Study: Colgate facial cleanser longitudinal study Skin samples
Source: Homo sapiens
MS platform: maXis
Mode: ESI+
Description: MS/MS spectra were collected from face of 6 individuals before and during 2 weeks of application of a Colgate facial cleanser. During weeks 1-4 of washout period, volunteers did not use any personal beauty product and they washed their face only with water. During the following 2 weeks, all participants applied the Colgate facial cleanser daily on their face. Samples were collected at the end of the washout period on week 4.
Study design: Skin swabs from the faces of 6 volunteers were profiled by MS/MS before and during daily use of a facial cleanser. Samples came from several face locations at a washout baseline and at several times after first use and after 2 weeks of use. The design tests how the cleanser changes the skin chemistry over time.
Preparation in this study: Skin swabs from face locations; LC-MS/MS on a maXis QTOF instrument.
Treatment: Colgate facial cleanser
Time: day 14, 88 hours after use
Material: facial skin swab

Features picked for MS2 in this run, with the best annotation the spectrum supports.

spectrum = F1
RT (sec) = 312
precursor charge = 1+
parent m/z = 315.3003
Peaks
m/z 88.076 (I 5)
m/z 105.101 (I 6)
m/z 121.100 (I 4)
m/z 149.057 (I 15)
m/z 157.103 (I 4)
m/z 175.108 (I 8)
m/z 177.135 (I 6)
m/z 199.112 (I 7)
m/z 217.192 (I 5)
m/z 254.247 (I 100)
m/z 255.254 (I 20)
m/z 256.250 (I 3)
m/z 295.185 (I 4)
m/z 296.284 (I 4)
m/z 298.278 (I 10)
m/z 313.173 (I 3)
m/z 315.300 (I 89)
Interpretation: Ion C18H39N2O2+, likely [M+H]+ of C18H38N2O2; structure open.
Possible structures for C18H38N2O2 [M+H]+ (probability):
  N-[2-(2-hydroxyethylamino)ethyl]tetradecanamide, CCCCCCCCCCCCCC(=O)NCCNCCO 30%
  N-(2-aminoethyl)-N-(2-hydroxyethyl)tetradecanamide, CCCCCCCCCCCCCC(=O)N(CCN)CCO 7%
  something else 63%
Annotated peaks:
  88.076 C4H10NO+
  105.101 C4H13N2O+
  121.100 C9H13+
  217.192 C11H25N2O2+
  254.247 C16H32NO+
  315.300 C18H39N2O2+ (precursor)

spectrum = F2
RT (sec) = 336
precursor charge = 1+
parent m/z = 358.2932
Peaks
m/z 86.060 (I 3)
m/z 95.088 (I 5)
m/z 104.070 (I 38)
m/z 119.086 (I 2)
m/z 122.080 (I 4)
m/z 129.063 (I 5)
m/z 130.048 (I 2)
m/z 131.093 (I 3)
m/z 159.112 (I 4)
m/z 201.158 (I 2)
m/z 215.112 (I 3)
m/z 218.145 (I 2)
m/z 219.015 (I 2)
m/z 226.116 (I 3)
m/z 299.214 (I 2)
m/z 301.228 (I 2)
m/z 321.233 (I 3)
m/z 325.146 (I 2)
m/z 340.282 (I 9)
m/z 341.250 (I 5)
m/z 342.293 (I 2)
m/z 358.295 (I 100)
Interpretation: Ion formula C20H40NO4+; adduct and structure open. Class: Carboxylic acids and derivatives.
Annotated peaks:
  86.060 C4H8NO+
  104.070 C4H10NO2+
  119.086 C9H11+
  122.080 C4H12NO3+
  340.282 C20H38NO3+
  358.295 C20H40NO4+ (precursor)

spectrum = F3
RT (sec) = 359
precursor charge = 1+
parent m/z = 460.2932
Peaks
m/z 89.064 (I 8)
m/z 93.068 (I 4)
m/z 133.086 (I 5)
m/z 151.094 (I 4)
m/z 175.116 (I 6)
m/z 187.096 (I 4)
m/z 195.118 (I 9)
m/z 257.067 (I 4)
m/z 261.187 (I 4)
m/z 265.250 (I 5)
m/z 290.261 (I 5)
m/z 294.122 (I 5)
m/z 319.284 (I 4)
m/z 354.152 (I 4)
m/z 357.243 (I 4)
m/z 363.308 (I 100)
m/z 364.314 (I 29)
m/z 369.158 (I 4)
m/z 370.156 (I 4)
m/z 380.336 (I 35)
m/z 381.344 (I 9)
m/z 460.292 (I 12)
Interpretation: Ion formula C20H46NO8S+; adduct and structure open. Another ion of the same compound would help confirm this.
Annotated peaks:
  133.086 C6H13O3+
  175.116 C9H19OS+
  187.096 C9H15O4+
  195.118 C12H19S+
  319.284 C18H39O4+
  363.308 C20H43O5+
  460.292 C20H46NO8S+ (precursor)

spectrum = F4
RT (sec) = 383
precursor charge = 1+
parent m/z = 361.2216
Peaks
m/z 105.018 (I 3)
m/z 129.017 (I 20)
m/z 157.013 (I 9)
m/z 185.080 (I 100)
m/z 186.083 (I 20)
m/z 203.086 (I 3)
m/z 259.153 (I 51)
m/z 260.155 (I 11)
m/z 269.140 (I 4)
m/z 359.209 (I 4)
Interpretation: Ion C18H33O7+, likely [M+H]+ of C18H32O7; structure open.
Possible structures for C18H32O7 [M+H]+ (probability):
  Tributyl citrate, CCCCOC(=O)CC(O)(CC(=O)OCCCC)C(=O)OCCCC 14%
  dibutyl 2-(1-butylperoxyethenyl)-2-hydroxybutanedioate, C=C(OOCCCC)C(O)(CC(=O)OCCCC)C(=O)OCCCC 3%
  something else 83%
Annotated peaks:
  129.017 C5H5O4+
  157.013 C6H5O5+
  185.080 C9H13O4+
  259.153 C13H23O5+

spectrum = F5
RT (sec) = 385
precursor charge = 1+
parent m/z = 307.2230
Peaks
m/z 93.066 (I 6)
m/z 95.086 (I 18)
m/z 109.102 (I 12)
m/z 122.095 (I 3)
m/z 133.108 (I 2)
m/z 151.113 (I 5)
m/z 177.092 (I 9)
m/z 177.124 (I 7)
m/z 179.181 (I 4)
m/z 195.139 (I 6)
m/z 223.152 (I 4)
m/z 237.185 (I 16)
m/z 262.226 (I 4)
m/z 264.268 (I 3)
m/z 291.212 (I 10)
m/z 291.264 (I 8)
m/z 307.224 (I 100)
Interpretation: Ion formula C17H32NaO3+; adduct and structure open. Another ion of the same compound would help confirm this.
Annotated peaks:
  95.086 C7H11+
  109.102 C8H13+
  177.124 C10H18NaO+
  195.139 C12H19O2+
  237.185 C15H25O2+
  307.224 C17H32NaO3+ (precursor)

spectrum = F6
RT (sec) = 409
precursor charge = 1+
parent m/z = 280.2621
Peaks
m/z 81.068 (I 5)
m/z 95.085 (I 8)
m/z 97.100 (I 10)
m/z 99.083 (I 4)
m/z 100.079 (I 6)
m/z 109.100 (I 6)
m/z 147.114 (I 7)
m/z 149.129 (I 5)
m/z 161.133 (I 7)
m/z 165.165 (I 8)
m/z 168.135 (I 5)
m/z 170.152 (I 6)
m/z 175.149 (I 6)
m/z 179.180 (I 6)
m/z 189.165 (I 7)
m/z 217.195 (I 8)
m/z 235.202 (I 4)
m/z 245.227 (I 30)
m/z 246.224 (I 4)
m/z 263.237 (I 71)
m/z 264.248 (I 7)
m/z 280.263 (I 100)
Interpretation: Ion formula C18H34NO+; adduct and structure open.
Annotated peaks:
  95.085 C7H11+
  97.100 C7H13+
  109.100 C8H13+
  170.152 C10H20NO+
  179.180 C13H23+
  217.195 C16H25+
  245.227 C18H29+
  263.237 C18H31O+
  280.263 C18H34NO+ (precursor)

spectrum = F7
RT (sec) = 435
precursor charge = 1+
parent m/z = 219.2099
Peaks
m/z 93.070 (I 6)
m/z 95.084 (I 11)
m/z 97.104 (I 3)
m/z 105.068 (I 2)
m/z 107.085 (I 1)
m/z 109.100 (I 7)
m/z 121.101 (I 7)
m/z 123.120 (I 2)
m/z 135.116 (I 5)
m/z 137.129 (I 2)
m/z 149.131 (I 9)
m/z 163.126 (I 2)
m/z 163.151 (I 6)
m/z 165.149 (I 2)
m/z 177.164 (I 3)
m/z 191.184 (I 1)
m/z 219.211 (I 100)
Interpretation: Ion formula C16H27+; adduct and structure open.
Annotated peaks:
  93.070 C7H9+
  95.084 C7H11+
  107.085 C8H11+
  109.100 C8H13+
  121.101 C9H13+
  135.116 C10H15+
  149.131 C11H17+
  177.164 C13H21+
  219.211 C16H27+ (precursor)

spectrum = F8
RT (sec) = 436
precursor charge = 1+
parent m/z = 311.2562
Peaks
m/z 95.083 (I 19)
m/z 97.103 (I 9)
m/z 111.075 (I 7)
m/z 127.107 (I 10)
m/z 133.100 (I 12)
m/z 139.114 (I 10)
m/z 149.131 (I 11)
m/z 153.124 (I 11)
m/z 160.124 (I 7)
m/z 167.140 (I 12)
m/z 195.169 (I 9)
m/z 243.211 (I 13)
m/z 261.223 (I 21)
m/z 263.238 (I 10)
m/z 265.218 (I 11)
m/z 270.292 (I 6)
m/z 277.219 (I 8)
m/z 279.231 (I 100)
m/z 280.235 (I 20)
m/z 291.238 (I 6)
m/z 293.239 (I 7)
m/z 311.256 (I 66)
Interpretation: Ion formula C19H35O3+; adduct and structure open. Class: Fatty Acyls.
Annotated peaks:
  133.100 C10H13+
  149.131 C11H17+
  243.211 C18H27+
  263.238 C18H31O+
  265.218 C17H29O2+
  279.231 C18H31O2+
  311.256 C19H35O3+ (precursor)

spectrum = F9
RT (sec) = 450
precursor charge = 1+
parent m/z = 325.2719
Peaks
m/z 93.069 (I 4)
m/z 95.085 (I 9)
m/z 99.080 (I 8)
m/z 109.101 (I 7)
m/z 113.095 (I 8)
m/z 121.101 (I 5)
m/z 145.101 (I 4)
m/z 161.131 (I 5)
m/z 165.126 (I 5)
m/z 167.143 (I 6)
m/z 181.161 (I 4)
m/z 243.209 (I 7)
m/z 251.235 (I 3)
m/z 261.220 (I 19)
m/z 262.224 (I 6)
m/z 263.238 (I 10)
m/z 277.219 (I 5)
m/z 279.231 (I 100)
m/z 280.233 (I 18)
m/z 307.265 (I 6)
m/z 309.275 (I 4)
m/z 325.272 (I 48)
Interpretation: Ion formula C20H37O3+; adduct and structure open. Class: Fatty Acyls.
Annotated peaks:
  93.069 C7H9+
  95.085 C7H11+
  99.080 C6H11O+
  109.101 C8H13+
  113.095 C7H13O+
  121.101 C9H13+
  145.101 C11H13+
  161.131 C12H17+
  165.126 C11H17O+
  167.143 C11H19O+
  243.209 C18H27+
  261.220 C18H29O+
  263.238 C18H31O+
  279.231 C18H31O2+
  307.265 C20H35O2+
  325.272 C20H37O3+ (precursor)

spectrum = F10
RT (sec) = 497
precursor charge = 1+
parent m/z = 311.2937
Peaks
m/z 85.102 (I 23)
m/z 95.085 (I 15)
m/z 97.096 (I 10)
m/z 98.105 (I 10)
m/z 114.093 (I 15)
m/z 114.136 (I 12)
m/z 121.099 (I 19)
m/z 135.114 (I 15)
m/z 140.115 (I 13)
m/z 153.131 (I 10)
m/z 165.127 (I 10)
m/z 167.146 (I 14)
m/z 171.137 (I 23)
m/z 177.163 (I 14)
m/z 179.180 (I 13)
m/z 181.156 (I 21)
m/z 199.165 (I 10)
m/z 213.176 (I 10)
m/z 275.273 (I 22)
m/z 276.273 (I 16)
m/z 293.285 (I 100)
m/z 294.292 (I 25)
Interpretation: Ion formula C20H39O2+; adduct and structure open.
Annotated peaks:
  85.102 C6H13+
  95.085 C7H11+
  165.127 C11H17O+
  171.137 C10H19O2+
  179.180 C13H23+
  275.273 C20H35+
  293.285 C20H37O+

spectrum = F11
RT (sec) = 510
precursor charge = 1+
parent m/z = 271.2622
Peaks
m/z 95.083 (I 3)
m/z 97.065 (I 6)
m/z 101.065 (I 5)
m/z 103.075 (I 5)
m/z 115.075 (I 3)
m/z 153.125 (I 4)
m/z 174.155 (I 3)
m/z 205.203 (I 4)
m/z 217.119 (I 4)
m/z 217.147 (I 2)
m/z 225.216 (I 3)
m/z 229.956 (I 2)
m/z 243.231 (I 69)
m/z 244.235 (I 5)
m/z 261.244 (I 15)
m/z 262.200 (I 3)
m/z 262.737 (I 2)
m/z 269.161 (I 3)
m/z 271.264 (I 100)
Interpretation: Ion formula C17H35O2+; adduct and structure open. Class: Fatty Acyls. May be an in-source fragment.
Annotated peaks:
  97.065 C6H9O+
  103.075 C5H11O2+
  115.075 C6H11O2+
  243.231 C15H31O2+
  271.264 C17H35O2+ (precursor)
